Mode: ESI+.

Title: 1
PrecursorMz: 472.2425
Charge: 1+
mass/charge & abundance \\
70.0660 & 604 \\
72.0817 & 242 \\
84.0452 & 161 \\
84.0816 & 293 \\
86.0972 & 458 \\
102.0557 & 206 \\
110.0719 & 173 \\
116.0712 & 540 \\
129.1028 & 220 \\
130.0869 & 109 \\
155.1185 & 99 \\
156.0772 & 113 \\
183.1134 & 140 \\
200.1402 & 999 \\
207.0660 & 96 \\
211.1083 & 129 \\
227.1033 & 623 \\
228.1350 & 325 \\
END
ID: Ion C20H34N5O8+, likely [M+H]+ of C20H33N5O8; structure open. Eluted at 486 s.
Ranked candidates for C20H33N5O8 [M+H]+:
CC(C)C(NC(=O)C(N)CCC(N)=O)C(=O)NC(CCC(=O)O)C(=O)N1CCCC1C(=O)O (in silico) (17%)
none of these (83%)
Peaks:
228.1350 C10H18N3O3+
227.1033 C10H15N2O4+
211.1083 C10H15N2O3+
207.0660 C11H11O4+
200.1402 C9H18N3O2+
183.1134 C9H15N2O2+
156.0772 C6H10N3O2+
155.1185 C8H15N2O+
130.0869 C6H12NO2+
129.1028 C6H13N2O+
116.0712 C5H10NO2+
110.0719 C5H8N3+
102.0557 C4H8NO2+
86.0972 C5H12N+
84.0816 C5H10N+
84.0452 C4H6NO+
72.0817 C4H10N+
70.0660 C4H8N+

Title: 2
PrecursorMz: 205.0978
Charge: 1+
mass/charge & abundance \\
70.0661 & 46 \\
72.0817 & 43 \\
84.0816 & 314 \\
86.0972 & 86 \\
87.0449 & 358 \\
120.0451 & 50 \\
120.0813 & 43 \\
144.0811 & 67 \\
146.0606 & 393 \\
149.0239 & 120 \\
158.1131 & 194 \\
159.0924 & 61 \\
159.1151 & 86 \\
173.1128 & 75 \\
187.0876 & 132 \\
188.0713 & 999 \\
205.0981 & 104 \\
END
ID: The ion is C11H13N2O2+. Eluted at 488 s.
Peaks:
205.0981 precursor
188.0713 C11H10NO2+ (NH3 lost)
187.0876 C11H11N2O+ (H2O lost)
159.0924 C10H11N2+ (CH2O2 lost)
146.0606 C9H8NO+ (C2H5NO lost)
144.0811 C10H10N+ (CH3NO2 lost)
120.0813 C8H10N+ (C3H3NO2 lost)
120.0451 C7H6NO+ (C4H7NO lost)
87.0449 C4H7O2+ (C7H6N2 lost)
84.0816 C5H10N+ (C6H3NO2 lost)
70.0661 C4H8N+ (C7H5NO2 lost)

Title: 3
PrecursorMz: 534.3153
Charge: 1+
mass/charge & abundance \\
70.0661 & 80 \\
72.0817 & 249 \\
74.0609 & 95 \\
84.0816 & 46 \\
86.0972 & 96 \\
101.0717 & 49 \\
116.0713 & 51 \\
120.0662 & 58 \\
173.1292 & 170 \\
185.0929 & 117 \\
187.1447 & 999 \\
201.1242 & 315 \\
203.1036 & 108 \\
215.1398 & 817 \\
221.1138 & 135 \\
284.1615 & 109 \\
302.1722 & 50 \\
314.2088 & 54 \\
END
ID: Ion C23H44N5O9+, likely [M+H]+ of C23H43N5O9; structure open. Eluted at 491 s.
Peaks:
314.2088 C15H28N3O4+
302.1722 C13H24N3O5+
284.1615 C13H22N3O4+
221.1138 C8H17N2O5+
215.1398 C10H19N2O3+
203.1036 C8H15N2O4+
201.1242 C9H17N2O3+
187.1447 C9H19N2O2+
185.0929 C8H13N2O3+
173.1292 C8H17N2O2+
120.0662 C4H10NO3+
116.0713 C5H10NO2+
101.0717 C4H9N2O+
86.0972 C5H12N+
84.0816 C5H10N+
74.0609 C3H8NO+
72.0817 C4H10N+
70.0661 C4H8N+

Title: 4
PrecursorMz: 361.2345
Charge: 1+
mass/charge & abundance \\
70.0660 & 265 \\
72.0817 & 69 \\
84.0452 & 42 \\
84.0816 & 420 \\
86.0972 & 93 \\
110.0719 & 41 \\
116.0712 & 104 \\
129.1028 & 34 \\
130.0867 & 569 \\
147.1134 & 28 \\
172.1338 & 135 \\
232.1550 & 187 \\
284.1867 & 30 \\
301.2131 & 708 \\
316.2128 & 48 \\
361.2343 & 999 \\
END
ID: Ion C17H33N2O6+, likely [M+H]+ of C17H32N2O6; structure open. Eluted at 493 s.
Peaks:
361.2343 precursor
316.2128 C16H30NO5+ (CH3NO lost)
301.2131 C15H29N2O4+ (C2H4O2 lost)
284.1867 C15H26NO4+ (C2H7NO2 lost)
232.1550 C11H22NO4+ (C6H11NO2 lost)
172.1338 C9H18NO2+ (C8H15NO4 lost)
147.1134 C6H15N2O2+
130.0867 C6H12NO2+
129.1028 C6H13N2O+
116.0712 C5H10NO2+
86.0972 C5H12N+
84.0816 C5H10N+
84.0452 C4H6NO+
72.0817 C4H10N+
70.0660 C4H8N+

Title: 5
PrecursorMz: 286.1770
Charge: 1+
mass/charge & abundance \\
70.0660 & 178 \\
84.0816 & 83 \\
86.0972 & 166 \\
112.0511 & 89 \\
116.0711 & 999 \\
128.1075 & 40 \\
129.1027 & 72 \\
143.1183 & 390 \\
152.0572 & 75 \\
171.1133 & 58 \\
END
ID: Ion C13H24N3O4+, likely [M+H]+ of C13H23N3O4; structure open. Class: Carboxylic acids and derivatives. Eluted at 494 s.
Ranked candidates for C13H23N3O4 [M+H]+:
Ala-Val-Pro, CC(N)C(=O)NC(C(=O)N1CCCC1C(=O)O)C(C)C (51%)
Val-Ala-Pro, CC(NC(=O)C(N)C(C)C)C(=O)N1CCCC1C(=O)O (4%)
CC(C)CC(N)C(=O)NCC(=O)N1CCCC1C(=O)O (4%)
none of these (41%)
Peaks:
171.1133 C8H15N2O2+ (C5H9NO2 lost)
143.1183 C7H15N2O+ (C6H9NO3 lost)
129.1027 C6H13N2O+ (C7H11NO3 lost)
128.1075 C7H14NO+ (C6H10N2O3 lost)
116.0711 C5H10NO2+ (C8H14N2O2 lost)
112.0511 C4H6N3O+ (C9H18O3 lost)
86.0972 C5H12N+
84.0816 C5H10N+
70.0660 C4H8N+

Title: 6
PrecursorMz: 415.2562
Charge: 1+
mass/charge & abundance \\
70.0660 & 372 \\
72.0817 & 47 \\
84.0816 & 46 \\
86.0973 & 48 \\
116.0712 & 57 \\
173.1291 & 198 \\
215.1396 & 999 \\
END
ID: Ion C19H35N4O6+, likely [M+H]+ of C19H34N4O6; structure open. Class: Polypeptides. Eluted at 494 s.
Ranked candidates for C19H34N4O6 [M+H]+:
CCC(C)C(NC(=O)C(N)CO)C(=O)N1CCCC1C(=O)NC(C(=O)O)C(C)C (in silico) (8%)
CC(C)CC(NC(=O)C(N)CO)C(=O)N1CCCC1C(=O)NC(C(=O)O)C(C)C (in silico) (4%)
none of these (88%)
Peaks:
215.1396 C10H19N2O3+
173.1291 C8H17N2O2+
116.0712 C5H10NO2+
86.0973 C5H12N+
84.0816 C5H10N+
72.0817 C4H10N+
70.0660 C4H8N+

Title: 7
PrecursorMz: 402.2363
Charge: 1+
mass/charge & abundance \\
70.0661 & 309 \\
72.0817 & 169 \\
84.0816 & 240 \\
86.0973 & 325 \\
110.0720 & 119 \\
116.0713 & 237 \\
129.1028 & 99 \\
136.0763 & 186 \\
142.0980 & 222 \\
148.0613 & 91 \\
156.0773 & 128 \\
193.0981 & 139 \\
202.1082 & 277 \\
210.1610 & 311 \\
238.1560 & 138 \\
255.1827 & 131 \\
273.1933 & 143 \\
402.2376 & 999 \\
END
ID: Ion C17H32N5O6+, likely [M+H]+ of C17H31N5O6; structure open. Eluted at 499 s.
Peaks:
402.2376 precursor
273.1933 C12H25N4O3+ (C5H7NO3 lost)
255.1827 C12H23N4O2+ (C5H9NO4 lost)
238.1560 C12H20N3O2+ (C5H12N2O4 lost)
210.1610 C11H20N3O+ (C6H12N2O5 lost)
202.1082 C9H16NO4+
193.0981 C10H13N2O2+
156.0773 C6H10N3O2+
148.0613 C5H10NO4+
142.0980 C6H12N3O+
136.0763 C8H10NO+
129.1028 C6H13N2O+
116.0713 C5H10NO2+
110.0720 C5H8N3+
86.0973 C5H12N+
84.0816 C5H10N+
72.0817 C4H10N+
70.0661 C4H8N+

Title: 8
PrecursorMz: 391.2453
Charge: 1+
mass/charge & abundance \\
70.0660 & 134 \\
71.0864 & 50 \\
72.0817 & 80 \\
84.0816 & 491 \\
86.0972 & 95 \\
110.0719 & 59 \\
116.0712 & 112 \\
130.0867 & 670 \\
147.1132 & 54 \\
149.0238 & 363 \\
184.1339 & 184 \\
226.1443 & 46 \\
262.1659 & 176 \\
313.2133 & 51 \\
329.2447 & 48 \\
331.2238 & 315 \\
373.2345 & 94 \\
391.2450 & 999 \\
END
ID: Ion C18H35N2O7+, likely [M+H]+ of C18H34N2O7; structure open. Eluted at 502 s.
Peaks:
391.2450 precursor
373.2345 C18H33N2O6+ (H2O lost)
331.2238 C16H31N2O5+ (C2H4O2 lost)
329.2447 C17H33N2O4+ (CH2O3 lost)
313.2133 C16H29N2O4+ (C2H6O3 lost)
262.1659 C12H24NO5+ (C6H11NO2 lost)
226.1443 C12H20NO3+ (C6H15NO4 lost)
184.1339 C10H18NO2+
149.0238 C8H5O3+
147.1132 C6H15N2O2+
130.0867 C6H12NO2+
116.0712 C5H10NO2+
86.0972 C5H12N+
84.0816 C5H10N+
72.0817 C4H10N+
71.0864 C5H11+
70.0660 C4H8N+

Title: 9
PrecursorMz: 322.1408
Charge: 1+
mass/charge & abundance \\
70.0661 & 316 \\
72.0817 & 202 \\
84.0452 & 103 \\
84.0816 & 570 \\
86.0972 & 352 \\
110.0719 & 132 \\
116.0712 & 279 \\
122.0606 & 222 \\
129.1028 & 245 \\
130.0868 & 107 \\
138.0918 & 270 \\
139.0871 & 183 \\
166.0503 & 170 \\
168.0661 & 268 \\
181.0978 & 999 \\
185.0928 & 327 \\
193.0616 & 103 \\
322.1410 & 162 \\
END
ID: The ion is C15H20N3O5+. Eluted at 506 s.
Peaks:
322.1410 precursor
193.0616 C9H9N2O3+ (C6H11NO2 lost)
185.0928 C8H13N2O3+ (C7H7NO2 lost)
181.0978 C9H13N2O2+ (C6H7NO3 lost)
168.0661 C8H10NO3+ (C7H10N2O2 lost)
166.0503 C8H8NO3+ (C7H12N2O2 lost)
139.0871 C7H11N2O+ (C8H9NO4 lost)
138.0918 C8H12NO+ (C7H8N2O4 lost)
130.0868 C6H12NO2+ (C9H8N2O3 lost)
129.1028 C6H13N2O+ (C9H7NO4 lost)
122.0606 C7H8NO+
116.0712 C5H10NO2+
110.0719 C5H8N3+
86.0972 C5H12N+
84.0816 C5H10N+
84.0452 C4H6NO+
72.0817 C4H10N+
70.0661 C4H8N+

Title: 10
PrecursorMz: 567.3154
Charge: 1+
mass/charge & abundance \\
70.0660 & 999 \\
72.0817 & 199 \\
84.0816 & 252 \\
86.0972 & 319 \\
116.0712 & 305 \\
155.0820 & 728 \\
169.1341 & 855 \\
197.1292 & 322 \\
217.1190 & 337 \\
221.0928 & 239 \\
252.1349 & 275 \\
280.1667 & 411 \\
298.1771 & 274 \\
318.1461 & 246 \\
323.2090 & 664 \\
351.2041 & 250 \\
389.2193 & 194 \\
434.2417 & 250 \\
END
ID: Ion C26H43N6O8+, likely [M+H]+ of C26H42N6O8; structure open. Eluted at 506 s.
Ranked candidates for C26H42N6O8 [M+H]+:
CC(C)C(NC(=O)C1CCCN1C(=O)CNC(=O)C1CCCN1)C(=O)NC(C(=O)N1CCCC1C(=O)O)C(C)O (in silico) (21%)
none of these (79%)
Peaks:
434.2417 C21H32N5O5+ (C5H11NO3 lost)
318.1461 C16H20N3O4+
298.1771 C14H24N3O4+
280.1667 C14H22N3O3+
252.1349 C12H18N3O3+
221.0928 C11H13N2O3+
217.1190 C9H17N2O4+
197.1292 C10H17N2O2+
169.1341 C9H17N2O+
155.0820 C7H11N2O2+
116.0712 C5H10NO2+
86.0972 C5H12N+
84.0816 C5H10N+
72.0817 C4H10N+
70.0660 C4H8N+

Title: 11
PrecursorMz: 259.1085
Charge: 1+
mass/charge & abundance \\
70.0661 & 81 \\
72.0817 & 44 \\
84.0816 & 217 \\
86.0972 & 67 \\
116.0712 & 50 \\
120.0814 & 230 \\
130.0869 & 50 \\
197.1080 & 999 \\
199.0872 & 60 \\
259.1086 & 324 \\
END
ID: Best ion formula, uncertain: C14H15N2O3+. Eluted at 508 s.
Peaks:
259.1086 precursor
199.0872 C12H11N2O+ (C2H4O2 lost)
197.1080 C13H13N2+ (CH2O3 lost)
120.0814 C8H10N+ (C6H5NO3 lost)
116.0712 C5H10NO2+ (C9H5NO lost)
84.0816 C5H10N+ (C9H5NO3 lost)
72.0817 C4H10N+ (C10H5NO3 lost)
70.0661 C4H8N+ (C10H7NO3 lost)

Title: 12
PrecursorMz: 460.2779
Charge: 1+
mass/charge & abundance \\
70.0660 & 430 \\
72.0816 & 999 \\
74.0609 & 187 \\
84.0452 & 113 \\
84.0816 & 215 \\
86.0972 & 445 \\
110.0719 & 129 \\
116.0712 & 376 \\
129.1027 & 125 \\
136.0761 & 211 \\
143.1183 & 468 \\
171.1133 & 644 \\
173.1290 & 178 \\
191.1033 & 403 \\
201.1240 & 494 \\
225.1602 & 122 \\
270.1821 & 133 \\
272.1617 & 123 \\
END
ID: Ion C20H38N5O7+, likely [M+H]+ of C20H37N5O7; structure open. Eluted at 508 s.
Peaks:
272.1617 C12H22N3O4+ (C8H16N2O3 lost)
270.1821 C13H24N3O3+ (C7H14N2O4 lost)
225.1602 C12H21N2O2+
201.1240 C9H17N2O3+
191.1033 C7H15N2O4+
173.1290 C8H17N2O2+
171.1133 C8H15N2O2+
143.1183 C7H15N2O+
136.0761 C8H10NO+
129.1027 C6H13N2O+
116.0712 C5H10NO2+
110.0719 C5H8N3+
86.0972 C5H12N+
84.0816 C5H10N+
84.0452 C4H6NO+
74.0609 C3H8NO+
72.0816 C4H10N+
70.0660 C4H8N+

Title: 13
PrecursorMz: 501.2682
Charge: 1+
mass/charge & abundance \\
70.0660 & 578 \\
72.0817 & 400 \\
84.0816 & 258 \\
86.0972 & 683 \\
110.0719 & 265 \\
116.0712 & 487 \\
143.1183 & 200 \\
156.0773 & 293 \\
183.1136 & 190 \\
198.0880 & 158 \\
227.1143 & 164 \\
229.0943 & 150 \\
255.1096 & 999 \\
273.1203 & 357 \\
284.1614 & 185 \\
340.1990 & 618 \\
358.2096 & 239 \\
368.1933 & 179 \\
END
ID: Ion C21H37N6O8+, likely [M+H]+ of C21H36N6O8; structure open. Class: Polypeptides. Eluted at 510 s.
Peaks:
368.1933 C16H26N5O5+ (C5H11NO3 lost)
358.2096 C15H28N5O5+ (C6H9NO3 lost)
284.1614 C13H22N3O4+
273.1203 C10H17N4O5+
229.0943 C8H13N4O4+
198.0880 C8H12N3O3+
183.1136 C9H15N2O2+
156.0773 C6H10N3O2+
143.1183 C7H15N2O+
116.0712 C5H10NO2+
110.0719 C5H8N3+
86.0972 C5H12N+
84.0816 C5H10N+
72.0817 C4H10N+
70.0660 C4H8N+

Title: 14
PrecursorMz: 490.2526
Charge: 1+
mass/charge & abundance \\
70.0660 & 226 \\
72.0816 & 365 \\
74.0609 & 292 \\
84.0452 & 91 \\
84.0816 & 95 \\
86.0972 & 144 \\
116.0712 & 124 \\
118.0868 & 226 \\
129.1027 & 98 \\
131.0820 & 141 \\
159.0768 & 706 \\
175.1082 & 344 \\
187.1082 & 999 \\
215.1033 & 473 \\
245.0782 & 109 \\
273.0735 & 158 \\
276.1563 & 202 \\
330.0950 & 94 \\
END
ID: Ion C20H36N5O9+, likely [M+H]+ of C20H35N5O9; structure open. Eluted at 515 s.
Peaks:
330.0950 C12H16N3O8+ (C8H20N2O lost)
276.1563 C11H22N3O5+
273.0735 C10H13N2O7+
245.0782 C9H13N2O6+
215.1033 C9H15N2O4+
187.1082 C8H15N2O3+
175.1082 C7H15N2O3+
159.0768 C6H11N2O3+
131.0820 C5H11N2O2+
129.1027 C6H13N2O+
118.0868 C5H12NO2+
116.0712 C5H10NO2+
86.0972 C5H12N+
84.0816 C5H10N+
84.0452 C4H6NO+
74.0609 C3H8NO+
72.0816 C4H10N+
70.0660 C4H8N+

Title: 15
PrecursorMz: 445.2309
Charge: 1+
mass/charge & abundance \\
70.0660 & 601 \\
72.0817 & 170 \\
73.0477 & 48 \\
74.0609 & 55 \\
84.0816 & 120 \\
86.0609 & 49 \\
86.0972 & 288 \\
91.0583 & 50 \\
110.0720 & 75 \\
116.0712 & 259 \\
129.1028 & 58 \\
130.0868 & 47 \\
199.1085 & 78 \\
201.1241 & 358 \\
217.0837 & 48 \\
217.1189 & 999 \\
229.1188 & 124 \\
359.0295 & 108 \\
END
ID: Ion C19H33N4O8+, likely [M+H]+ of C19H32N4O8; structure open. Class: Polypeptides. Eluted at 515 s.
Peaks:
229.1188 C10H17N2O4+
217.1189 C9H17N2O4+
217.0837 C8H13N2O5+
201.1241 C9H17N2O3+
199.1085 C9H15N2O3+
130.0868 C6H12NO2+
129.1028 C6H13N2O+
116.0712 C5H10NO2+
110.0720 C5H8N3+
86.0972 C5H12N+
86.0609 C4H8NO+
84.0816 C5H10N+
74.0609 C3H8NO+
72.0817 C4H10N+
70.0660 C4H8N+

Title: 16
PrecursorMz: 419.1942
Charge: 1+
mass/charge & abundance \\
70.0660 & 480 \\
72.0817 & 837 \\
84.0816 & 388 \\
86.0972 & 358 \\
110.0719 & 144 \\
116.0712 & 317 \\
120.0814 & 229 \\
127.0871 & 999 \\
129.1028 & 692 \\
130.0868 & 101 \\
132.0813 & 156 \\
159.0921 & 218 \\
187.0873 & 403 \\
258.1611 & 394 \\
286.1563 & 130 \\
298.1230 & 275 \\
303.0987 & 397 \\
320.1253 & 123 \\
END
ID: Ion C20H27N4O6+, likely [M+H]+ of C20H26N4O6; structure open. Eluted at 518 s.
Ranked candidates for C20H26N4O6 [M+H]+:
CC(C)C(N)C(=O)NC(Cc1c[nH]c2ccccc12)C(=O)NC(CC(=O)O)C(=O)O (49%)
none of these (51%)
Peaks:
320.1253 C15H18N3O5+ (C5H9NO lost)
303.0987 C15H15N2O5+ (C5H12N2O lost)
286.1563 C16H20N3O2+ (C4H7NO4 lost)
258.1611 C15H20N3O+ (C5H7NO5 lost)
187.0873 C11H11N2O+
159.0921 C10H11N2+
132.0813 C9H10N+
130.0868 C6H12NO2+
129.1028 C6H13N2O+
127.0871 C6H11N2O+
120.0814 C8H10N+
116.0712 C5H10NO2+
110.0719 C5H8N3+
86.0972 C5H12N+
84.0816 C5H10N+
72.0817 C4H10N+
70.0660 C4H8N+

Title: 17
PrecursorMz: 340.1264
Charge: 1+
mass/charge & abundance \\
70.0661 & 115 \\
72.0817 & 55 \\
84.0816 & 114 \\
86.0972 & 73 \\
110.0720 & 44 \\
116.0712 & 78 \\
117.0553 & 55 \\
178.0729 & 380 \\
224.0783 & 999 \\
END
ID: Ion C13H18N5O6+, likely [M+H]+ of C13H17N5O6; structure open. Eluted at 519 s.
Ranked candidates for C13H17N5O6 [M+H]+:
CC(Nc1nc2c(ncn2C2CC(O)C(CO)O2)c(=O)[nH]1)C(=O)O (34%)
none of these (66%)
Peaks:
224.0783 C8H10N5O3+ (C5H8O3 lost)
178.0729 C7H8N5O+ (C6H10O5 lost)
117.0553 C5H9O3+
116.0712 C5H10NO2+
110.0720 C5H8N3+
86.0972 C5H12N+
84.0816 C5H10N+
72.0817 C4H10N+
70.0661 C4H8N+

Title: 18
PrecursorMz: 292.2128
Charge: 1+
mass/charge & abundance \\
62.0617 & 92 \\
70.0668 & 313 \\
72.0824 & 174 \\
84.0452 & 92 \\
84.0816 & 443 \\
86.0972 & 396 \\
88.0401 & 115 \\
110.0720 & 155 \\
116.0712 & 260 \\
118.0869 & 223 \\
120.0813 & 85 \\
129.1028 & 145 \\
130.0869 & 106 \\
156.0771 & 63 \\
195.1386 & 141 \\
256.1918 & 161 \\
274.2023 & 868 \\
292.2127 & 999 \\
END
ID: Ion C14H30NO5+, likely [M+H]+ of C14H29NO5; structure open. Eluted at 519 s.
Peaks:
292.2127 precursor
274.2023 C14H28NO4+ (H2O lost)
256.1918 C14H26NO3+ (2 H2O lost)
195.1386 C12H19O2+ (C2H11NO3 lost)
130.0869 C6H12NO2+ (C8H18O3 lost)
120.0813 C8H10N+ (C6H20O5 lost)
118.0869 C5H12NO2+ (C9H18O3 lost)
116.0712 C5H10NO2+ (C9H20O3 lost)
88.0401 C3H6NO2+
86.0972 C5H12N+
84.0816 C5H10N+
84.0452 C4H6NO+

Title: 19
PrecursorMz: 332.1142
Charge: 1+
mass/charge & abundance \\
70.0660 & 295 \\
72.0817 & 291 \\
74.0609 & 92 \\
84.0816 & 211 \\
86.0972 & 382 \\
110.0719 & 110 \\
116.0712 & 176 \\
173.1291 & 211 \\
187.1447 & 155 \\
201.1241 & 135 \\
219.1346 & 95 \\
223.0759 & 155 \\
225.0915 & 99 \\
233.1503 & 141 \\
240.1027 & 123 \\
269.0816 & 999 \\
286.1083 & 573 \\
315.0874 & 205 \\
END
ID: Ion C17H18NO6+, likely [M+H]+ of C17H17NO6; structure open. Eluted at 521 s.
Ranked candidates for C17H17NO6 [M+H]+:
NC(Cc1ccc(O)c(-c2cc(CC(=O)O)ccc2O)c1)C(=O)O (in silico) (15%)
none of these (85%)
Peaks:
315.0874 C17H15O6+ (NH3 lost)
286.1083 C16H16NO4+ (CH2O2 lost)
269.0816 C16H13O4+ (CH5NO2 lost)
240.1027 C15H14NO2+ (C2H4O4 lost)
225.0915 C15H13O2+ (C2H5NO4 lost)
223.0759 C15H11O2+ (C2H7NO4 lost)
116.0712 C5H10NO2+
86.0972 C5H12N+
84.0816 C5H10N+
74.0609 C3H8NO+
72.0817 C4H10N+
70.0660 C4H8N+

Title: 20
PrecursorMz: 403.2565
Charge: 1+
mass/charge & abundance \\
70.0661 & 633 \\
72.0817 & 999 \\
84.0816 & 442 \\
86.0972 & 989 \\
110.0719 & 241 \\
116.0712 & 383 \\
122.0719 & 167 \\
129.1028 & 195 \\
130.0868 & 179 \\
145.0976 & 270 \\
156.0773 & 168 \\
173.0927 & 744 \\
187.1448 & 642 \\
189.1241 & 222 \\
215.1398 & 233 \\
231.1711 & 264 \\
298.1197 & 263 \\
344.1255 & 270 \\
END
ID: Ion C18H35N4O6+, likely [M+H]+ of C18H34N4O6; structure open. Eluted at 521 s.
Peaks:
231.1711 C11H23N2O3+ (C7H12N2O3 lost)
215.1398 C10H19N2O3+ (C8H16N2O3 lost)
189.1241 C8H17N2O3+
187.1448 C9H19N2O2+
173.0927 C7H13N2O3+
156.0773 C6H10N3O2+
145.0976 C6H13N2O2+
130.0868 C6H12NO2+
129.1028 C6H13N2O+
122.0719 C6H8N3+
116.0712 C5H10NO2+
110.0719 C5H8N3+
86.0972 C5H12N+
84.0816 C5H10N+
72.0817 C4H10N+
70.0661 C4H8N+

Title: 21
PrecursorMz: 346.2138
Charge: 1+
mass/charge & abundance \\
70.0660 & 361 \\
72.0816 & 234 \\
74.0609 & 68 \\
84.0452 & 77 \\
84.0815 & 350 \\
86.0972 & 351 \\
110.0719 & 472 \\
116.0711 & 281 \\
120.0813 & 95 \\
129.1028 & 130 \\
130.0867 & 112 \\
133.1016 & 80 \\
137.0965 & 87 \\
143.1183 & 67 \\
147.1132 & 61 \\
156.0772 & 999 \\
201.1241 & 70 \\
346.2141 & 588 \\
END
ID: Ion C19H28N3O3+, likely [M+H]+ of C19H27N3O3; structure open. Eluted at 522 s.
Peaks:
346.2141 precursor
201.1241 C9H17N2O3+ (C10H11N lost)
156.0772 C6H10N3O2+ (C13H18O lost)
147.1132 C6H15N2O2+ (C13H13NO lost)
143.1183 C7H15N2O+
137.0965 C9H13O+
133.1016 C10H13+
130.0867 C6H12NO2+
129.1028 C6H13N2O+
120.0813 C8H10N+
116.0711 C5H10NO2+
110.0719 C5H8N3+
86.0972 C5H12N+
84.0815 C5H10N+
84.0452 C4H6NO+
74.0609 C3H8NO+
72.0816 C4H10N+
70.0660 C4H8N+

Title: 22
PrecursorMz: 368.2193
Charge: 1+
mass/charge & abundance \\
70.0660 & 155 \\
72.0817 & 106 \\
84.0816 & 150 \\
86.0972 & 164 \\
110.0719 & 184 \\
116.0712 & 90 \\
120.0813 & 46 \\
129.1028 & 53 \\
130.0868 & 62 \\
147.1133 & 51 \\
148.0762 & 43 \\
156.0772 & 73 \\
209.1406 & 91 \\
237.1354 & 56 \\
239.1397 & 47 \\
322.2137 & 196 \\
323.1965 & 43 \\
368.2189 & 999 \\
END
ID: Best ion formula, uncertain: C18H30N3O5+. Eluted at 523 s.
Peaks:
368.2189 precursor
323.1965 C17H27N2O4+ (CH3NO lost)
322.2137 C17H28N3O3+ (CH2O2 lost)
239.1397 C12H19N2O3+ (C6H11NO2 lost)
209.1406 C9H21O5+ (C9H9N3 lost)
156.0772 C6H10N3O2+
148.0762 C9H10NO+
147.1133 C6H15N2O2+
130.0868 C6H12NO2+
129.1028 C6H13N2O+
120.0813 C8H10N+
116.0712 C5H10NO2+
110.0719 C5H8N3+
86.0972 C5H12N+
84.0816 C5H10N+
72.0817 C4H10N+
70.0660 C4H8N+

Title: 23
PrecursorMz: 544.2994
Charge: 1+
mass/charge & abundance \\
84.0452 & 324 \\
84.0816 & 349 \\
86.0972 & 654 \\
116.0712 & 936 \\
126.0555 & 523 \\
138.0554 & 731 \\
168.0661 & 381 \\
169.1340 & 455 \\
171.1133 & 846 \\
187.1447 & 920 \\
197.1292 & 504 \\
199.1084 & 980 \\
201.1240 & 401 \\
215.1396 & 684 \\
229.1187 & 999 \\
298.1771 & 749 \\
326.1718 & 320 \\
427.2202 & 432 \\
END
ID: Ion C24H42N5O9+, likely [M+H]+ of C24H41N5O9; structure open. Eluted at 523 s.
Peaks:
427.2202 C19H31N4O7+ (C5H11NO2 lost)
326.1718 C15H24N3O5+
298.1771 C14H24N3O4+
229.1187 C10H17N2O4+
215.1396 C10H19N2O3+
201.1240 C9H17N2O3+
199.1084 C9H15N2O3+
197.1292 C10H17N2O2+
187.1447 C9H19N2O2+
171.1133 C8H15N2O2+
169.1340 C9H17N2O+
168.0661 C8H10NO3+
138.0554 C7H8NO2+
126.0555 C6H8NO2+
116.0712 C5H10NO2+
86.0972 C5H12N+
84.0816 C5H10N+
84.0452 C4H6NO+

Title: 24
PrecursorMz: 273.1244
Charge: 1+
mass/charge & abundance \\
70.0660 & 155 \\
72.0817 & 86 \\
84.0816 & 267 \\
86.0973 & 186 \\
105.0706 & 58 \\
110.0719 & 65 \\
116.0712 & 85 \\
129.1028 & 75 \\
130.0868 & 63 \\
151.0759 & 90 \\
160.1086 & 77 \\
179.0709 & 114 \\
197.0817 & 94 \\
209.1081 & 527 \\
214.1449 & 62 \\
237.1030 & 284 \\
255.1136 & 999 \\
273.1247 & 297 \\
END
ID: Ion C15H17N2O3+, likely [M+H]+ of C15H16N2O3; structure open. Eluted at 524 s.
Peaks:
273.1247 precursor
255.1136 C15H15N2O2+ (H2O lost)
237.1030 C15H13N2O+ (2 H2O lost)
209.1081 C14H13N2+ (CH2O2 + H2O lost)
179.0709 C10H11O3+ (C5H6N2 lost)
151.0759 C9H11O2+ (C6H6N2O lost)
130.0868 C6H12NO2+ (C9H5NO lost)
116.0712 C5H10NO2+ (C10H7NO lost)
105.0706 C8H9+ (C7H8N2O3 lost)
86.0973 C5H12N+ (C10H5NO3 lost)
84.0816 C5H10N+ (C10H7NO3 lost)
72.0817 C4H10N+
70.0660 C4H8N+

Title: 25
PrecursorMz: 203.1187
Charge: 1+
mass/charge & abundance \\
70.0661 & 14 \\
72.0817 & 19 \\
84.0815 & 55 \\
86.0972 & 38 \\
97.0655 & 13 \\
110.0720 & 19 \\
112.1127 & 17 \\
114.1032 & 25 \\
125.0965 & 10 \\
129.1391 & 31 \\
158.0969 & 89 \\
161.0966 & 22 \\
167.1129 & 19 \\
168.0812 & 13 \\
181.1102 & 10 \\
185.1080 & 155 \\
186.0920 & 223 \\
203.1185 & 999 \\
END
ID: Level 4: C12H14N2O | [M+H]+. Eluted at 525 s.
Peaks:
203.1185 precursor
186.0920 C12H12NO+ (NH3 lost)
185.1080 C12H13N2+ (H2O lost)
168.0812 C12H10N+ (H2O + NH3 lost)
161.0966 C11H13O+ (CH2N2 lost)
158.0969 C11H12N+ (CH3NO lost)
125.0965 C8H13O+ (C4H2N2 lost)
97.0655 C6H9O+ (C6H6N2 lost)
84.0815 C5H10N+ (C7H5NO lost)
72.0817 C4H10N+ (C8H5NO lost)
70.0661 C4H8N+ (C8H7NO lost)

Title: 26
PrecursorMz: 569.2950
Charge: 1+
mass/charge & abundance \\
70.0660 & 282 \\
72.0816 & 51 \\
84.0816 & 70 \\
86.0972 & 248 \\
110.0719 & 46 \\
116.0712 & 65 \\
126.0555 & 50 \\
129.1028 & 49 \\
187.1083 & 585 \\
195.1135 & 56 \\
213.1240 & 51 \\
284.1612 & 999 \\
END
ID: The ion is C25H41N6O9+. Class: Polypeptides. Eluted at 526 s.
Peaks:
284.1612 C13H22N3O4+
213.1240 C10H17N2O3+
195.1135 C10H15N2O2+
187.1083 C8H15N2O3+
129.1028 C6H13N2O+
126.0555 C6H8NO2+
116.0712 C5H10NO2+
110.0719 C5H8N3+
86.0972 C5H12N+
84.0816 C5H10N+
72.0816 C4H10N+
70.0660 C4H8N+

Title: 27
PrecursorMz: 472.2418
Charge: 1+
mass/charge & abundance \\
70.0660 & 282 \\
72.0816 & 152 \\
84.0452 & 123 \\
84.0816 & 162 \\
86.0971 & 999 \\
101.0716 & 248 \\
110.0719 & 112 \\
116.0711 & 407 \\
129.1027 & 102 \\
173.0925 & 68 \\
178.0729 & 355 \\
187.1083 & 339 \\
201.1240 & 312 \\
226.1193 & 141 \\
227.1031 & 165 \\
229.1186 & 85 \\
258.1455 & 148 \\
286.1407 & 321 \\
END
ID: Ion C20H34N5O8+, likely [M+H]+ of C20H33N5O8; structure open. Eluted at 528 s.
Peaks:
286.1407 C12H20N3O5+ (C8H14N2O3 lost)
258.1455 C11H20N3O4+
229.1186 C10H17N2O4+
227.1031 C10H15N2O4+
226.1193 C10H16N3O3+
201.1240 C9H17N2O3+
187.1083 C8H15N2O3+
173.0925 C7H13N2O3+
129.1027 C6H13N2O+
116.0711 C5H10NO2+
110.0719 C5H8N3+
101.0716 C4H9N2O+
86.0971 C5H12N+
84.0816 C5H10N+
84.0452 C4H6NO+
72.0816 C4H10N+
70.0660 C4H8N+

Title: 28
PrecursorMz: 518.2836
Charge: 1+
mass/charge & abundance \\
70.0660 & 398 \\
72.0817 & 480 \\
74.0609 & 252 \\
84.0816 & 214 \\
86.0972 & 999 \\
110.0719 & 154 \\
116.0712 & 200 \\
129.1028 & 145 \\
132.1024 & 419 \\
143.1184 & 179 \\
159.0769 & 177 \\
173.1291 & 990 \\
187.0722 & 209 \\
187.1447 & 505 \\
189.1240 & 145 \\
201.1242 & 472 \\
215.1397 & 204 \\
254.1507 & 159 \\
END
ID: Ion C22H40N5O9+, likely [M+H]+ of C22H39N5O9; structure open. Eluted at 528 s.
Peaks:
254.1507 C12H20N3O3+
215.1397 C10H19N2O3+
201.1242 C9H17N2O3+
189.1240 C8H17N2O3+
187.1447 C9H19N2O2+
187.0722 C7H11N2O4+
173.1291 C8H17N2O2+
159.0769 C6H11N2O3+
143.1184 C7H15N2O+
132.1024 C6H14NO2+
129.1028 C6H13N2O+
116.0712 C5H10NO2+
110.0719 C5H8N3+
86.0972 C5H12N+
84.0816 C5H10N+
74.0609 C3H8NO+
72.0817 C4H10N+
70.0660 C4H8N+

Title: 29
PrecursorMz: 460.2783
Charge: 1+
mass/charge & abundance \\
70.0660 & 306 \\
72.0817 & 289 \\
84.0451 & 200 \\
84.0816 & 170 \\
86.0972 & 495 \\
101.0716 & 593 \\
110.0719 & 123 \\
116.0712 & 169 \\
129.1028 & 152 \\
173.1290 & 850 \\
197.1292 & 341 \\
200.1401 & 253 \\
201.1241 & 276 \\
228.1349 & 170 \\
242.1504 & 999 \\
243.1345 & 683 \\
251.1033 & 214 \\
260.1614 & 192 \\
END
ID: Ion C20H38N5O7+, likely [M+H]+ of C20H37N5O7; structure open. Eluted at 529 s.
Peaks:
260.1614 C11H22N3O4+
251.1033 C12H15N2O4+
243.1345 C11H19N2O4+
242.1504 C11H20N3O3+
228.1349 C10H18N3O3+
201.1241 C9H17N2O3+
200.1401 C9H18N3O2+
197.1292 C10H17N2O2+
173.1290 C8H17N2O2+
129.1028 C6H13N2O+
116.0712 C5H10NO2+
110.0719 C5H8N3+
101.0716 C4H9N2O+
86.0972 C5H12N+
84.0816 C5H10N+
84.0451 C4H6NO+
72.0817 C4H10N+
70.0660 C4H8N+

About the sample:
Organism or sample type: Mus musculus
Mass spectrometer: Q-Exactive
Study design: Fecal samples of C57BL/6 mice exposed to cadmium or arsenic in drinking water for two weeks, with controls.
Time: 2 weeks exposure
Strain: C57BL/6
Medium: drinking water
Material: feces
Method: nanoLC Q-Exactive positive DDA
Data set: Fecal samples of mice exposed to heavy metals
